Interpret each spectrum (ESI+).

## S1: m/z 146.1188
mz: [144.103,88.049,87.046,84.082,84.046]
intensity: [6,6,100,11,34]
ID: Composition C7H16NO2+; not identified further. RT 15 s.
Peak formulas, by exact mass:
- 87.046 C4H7O2+ loss of C3H9N
- 84.082 C5H10N+ loss of C2H6O2
- 84.046 C4H6NO+ loss of C3H10O

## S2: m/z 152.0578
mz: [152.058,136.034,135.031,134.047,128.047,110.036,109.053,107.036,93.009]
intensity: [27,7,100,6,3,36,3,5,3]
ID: Putatively guanine (C5H5N5O, [M+H]+): Nc1nc(=O)c2[nH]cnc2[nH]1 Alternative with the same formula: Isoguanine (Nc1nc(=O)[nH]c2nc[nH]c12). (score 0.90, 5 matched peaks). RT 16 s.
Peak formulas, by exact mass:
- 152.058 precursor
- 135.031 C5H3N4O+ loss of NH3
- 134.047 C5H4N5+ loss of H2O
- 110.036 C4H4N3O+ loss of CH2N2
- 109.053 C4H5N4+ loss of HNCO

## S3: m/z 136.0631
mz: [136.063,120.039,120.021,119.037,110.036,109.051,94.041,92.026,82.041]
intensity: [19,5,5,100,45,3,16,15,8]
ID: Composition C5H6N5+; not identified further. RT 17 s.
Peak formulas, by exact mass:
- 136.063 precursor
- 119.037 C5H3N4+ loss of NH3
- 94.041 C4H4N3+ loss of CH2N2
- 92.026 C4H2N3+ loss of CH4N2
- 82.041 C3H4N3+ loss of C2H2N2

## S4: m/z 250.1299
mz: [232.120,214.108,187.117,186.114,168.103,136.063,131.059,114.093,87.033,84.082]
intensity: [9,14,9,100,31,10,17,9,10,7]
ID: Likely formula C10H19NO6 ([M+H]+, ion C10H20NO6+). RT 18 s.
Peak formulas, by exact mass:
- 232.120 C10H18NO5+ loss of H2O
- 214.108 C10H16NO4+ loss of 2 H2O
- 186.114 C9H16NO3+ loss of CH2O2 + H2O
- 168.103 C9H14NO2+ loss of CH6O4
- 136.063 C4H10NO4+
- 114.093 C6H12NO+
- 84.082 C5H10N+
Candidates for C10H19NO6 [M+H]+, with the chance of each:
- CC(C)C(NCC(=O)C(O)C(O)CO)C(=O)O: 30%
- O=C(O)CCCCNCC1(O)OCC(O)C1O: 8%
- other: 62%

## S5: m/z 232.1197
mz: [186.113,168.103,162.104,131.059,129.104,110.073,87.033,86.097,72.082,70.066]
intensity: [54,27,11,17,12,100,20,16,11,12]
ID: Tentative composition C10H18NO5+. Likely class: Carboxylic acids and derivatives. RT 18 s.
Peak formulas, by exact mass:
- 186.113 C9H16NO3+ loss of CH2O2
- 168.103 C9H14NO2+ loss of CH2O2 + H2O
- 86.097 C5H12N+
- 72.082 C4H10N+
- 70.066 C4H8N+

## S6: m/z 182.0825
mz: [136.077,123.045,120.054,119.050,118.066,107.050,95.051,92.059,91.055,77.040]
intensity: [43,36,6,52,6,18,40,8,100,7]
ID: Neutral formula C9H11NO3 ([M+H]+); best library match Tyrosine, SMILES NC(Cc1ccc(O)cc1)C(=O)O. RT 18 s.
Peak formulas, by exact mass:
- 136.077 C8H10NO+ tyrosine immonium
- 123.045 C7H7O2+ loss of C2H5NO
- 119.050 C8H7O+ loss of CH5NO2
- 118.066 C8H8N+ loss of CH2O2 + H2O
- 107.050 C7H7O+ hydroxybenzyl
- 95.051 C6H7O+ (piece *c1ccc(O)cc1)
- 91.055 C7H7+ benzyl/tropylium
- 77.040 C6H5+ phenyl

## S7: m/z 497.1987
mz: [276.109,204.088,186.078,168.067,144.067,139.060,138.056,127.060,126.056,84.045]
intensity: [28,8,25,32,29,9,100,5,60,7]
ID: C19H32N2O13, seen as [M+H]+. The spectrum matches (NAG)(NAM)-None, CC(=O)NC1C(OC2C(CO)OC(O)C(NC(C)=O)C2OC(C)C(=O)O)OC(CO)C(O)C1O (MSI level 2). Regioisomers cannot be ruled out by MS2. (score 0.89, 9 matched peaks). RT 19 s.
Peak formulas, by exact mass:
- 276.109 C11H18NO7+ (piece *C1C(CO)OC(O)C(NC(C)=O)C1OC(C)C(=O)O)
- 204.088 C8H14NO5+ HexNAc oxonium
- 186.078 C8H12NO4+
- 168.067 C8H10NO3+
- 144.067 C6H10NO3+
- 138.056 C7H8NO2+
- 126.056 C6H8NO2+
- 84.045 C4H6NO+

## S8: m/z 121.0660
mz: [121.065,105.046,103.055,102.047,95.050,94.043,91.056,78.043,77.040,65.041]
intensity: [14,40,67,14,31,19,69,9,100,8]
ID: Composition C8H9O+; not identified further. RT 21 s.
Peak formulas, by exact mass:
- 121.065 precursor
- 103.055 C8H7+ loss of H2O
- 102.047 C8H6+•
- 95.050 C6H7O+ loss of C2H2
- 94.043 C6H6O+•
- 91.056 C7H7+ loss of CH2O
- 77.040 C6H5+ loss of C2H4O

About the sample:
Species: Zea mays
Instrument: maXis
Preparation in this study: Foodomics extraction protocol for silage samples; LC-MS on a maXis QTOF instrument.
Sample metadata: material: corn silage; treatment: after ensiling
Study: Corn silage samples 2017-2018
Keywords: silage, fermented
